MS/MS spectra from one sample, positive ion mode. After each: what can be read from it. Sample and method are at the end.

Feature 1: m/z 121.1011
very strong [over 50%]: [79.0542 [C6H7+] 93.0699 [C7H9+] 103.0542]
strong [20 to 50%]: [91.0542 [C7H7+] 121.1011 [C9H13+ (precursor)]]
medium [5 to 20%]: [53.0389 [C4H5+] 55.0546 [C4H7+] 65.0388 [C5H5+] 67.0543 [C5H7+] 95.0491 105.0699 [C8H9+]]
weak [up to 5%]: [51.0233 55.0180 77.0384 93.0446 104.0574 105.0448 111.0441 119.0853]
Result: Composition C9H13+; not identified further. Estimated probability 1.00. Eluted at 0.2 min.

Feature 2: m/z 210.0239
very strong [over 50%]: [130.9818 156.9975 [C3H4ClF2N2O+] 168.9975 [C4H4ClF2N2O+]]
strong [20 to 50%]: [116.9662]
medium [5 to 20%]: [70.0651 80.9450 84.0443 [C4H6NO+] 98.9556 112.9712 142.9818 [C2H2ClF2N2O+] 154.9817 [C3H2ClF2N2O+] 187.0080 210.0238 [C6H7ClF2N3O+ (precursor)]]
weak [up to 5%]: [55.0545 55.9346 67.0543 68.0496 69.0700 81.0700 98.0600 124.0757 132.9598 133.9664 144.9975 [C2H4ClF2N2O+] 145.9654 153.9979 164.1069 196.0073]
Result: Level 4: C6H7ClF2N3O+. Eluted at 0.3 min.

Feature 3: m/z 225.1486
very strong [over 50%]: [67.0544 [C5H7+] 81.0699 [C6H9+] 95.0855 [C7H11+]]
strong [20 to 50%]: [55.0546 [C4H7+] 57.0702 [C4H9+] 69.0699 [C5H9+] 79.0543 [C6H7+] 81.0335 [C5H5O+] 83.0855 [C6H11+] 84.0445 91.0542 [C7H7+] 93.0698 [C7H9+] 95.0489 [C6H7O+] 105.0699 [C8H9+] 109.1010 [C8H13+] 119.0856 [C9H11+] 196.9039]
medium [5 to 20%]: [70.0652 71.0492 [C4H7O+] 71.0856 [C5H11+] 86.0965 97.0282 [C5H5O2+] 97.1013 [C7H13+] 107.0854 [C8H11+] 116.9663 121.1011 [C9H13+] 133.1016 [C10H13+] 207.1377 [C13H19O2+]]
Result: Precursor ion composition C13H21O3+; no structure assigned. Eluted at 0.5 min.

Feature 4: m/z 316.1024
very strong [over 50%]: [151.0390 [C8H7O3+] 179.0339 [C9H7O4+] 316.1026 [C13H18NO8+ (precursor)]]
strong [20 to 50%]: [60.0447 [C2H6NO+] 150.0549 [C8H8NO2+] 178.0500 [C9H8NO3+] 182.0449 [C8H8NO4+] 196.0606 [C9H10NO4+]]
medium [5 to 20%]: [79.0543 [C6H7+] 81.0336 [C5H5O+] 84.0444 [C4H6NO+] 95.0492 [C6H7O+] 96.0445 [C5H6NO+] 106.0651 [C7H8N+] 107.0491 [C7H7O+] 110.0602 [C6H8NO+] 121.0284 [C7H5O2+] 122.0599 [C7H8NO+] 123.0438 [C7H7O2+] 124.0758 [C7H10NO+] 132.0444 [C8H6NO+] 133.0286 [C8H5O2+] 134.0600 [C8H8NO+] 136.0394 [C7H6NO2+] 138.0552 [C7H8NO2+] 197.0444 [C9H9O5+] 238.0710 [C11H12NO5+] 274.0924 [C11H16NO7+]]
Result: Composition C13H18NO8+; not identified further. Estimated probability 1.00. Eluted at 2.5 min.

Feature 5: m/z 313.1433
very strong [over 50%]: [91.0542 [C7H7+]]
strong [20 to 50%]: [149.0233 [C8H5O3+]]
medium [5 to 20%]: [55.0545 [C4H7+] 57.0338 [C3H5O+] 57.0702 [C4H9+] 67.0543 [C5H7+] 69.0699 [C5H9+] 71.0855 [C5H11+] 81.0697 [C6H9+] 95.0856 [C7H11+]]
weak [up to 5%]: [65.0386 79.0543 83.0855 [C6H11+] 85.0648 85.1012 93.0698 97.1012 109.1012 113.0598 123.1170 277.2152 287.8735 295.2285]
Result: Composition C19H21O4+; not identified further. Estimated probability 1.00. Eluted at 3.2 min.

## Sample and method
Acquired on: Q Exactive
Method: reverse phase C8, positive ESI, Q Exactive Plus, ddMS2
Run type: blank
Project: Mice GIMap Large-Intestine Positive
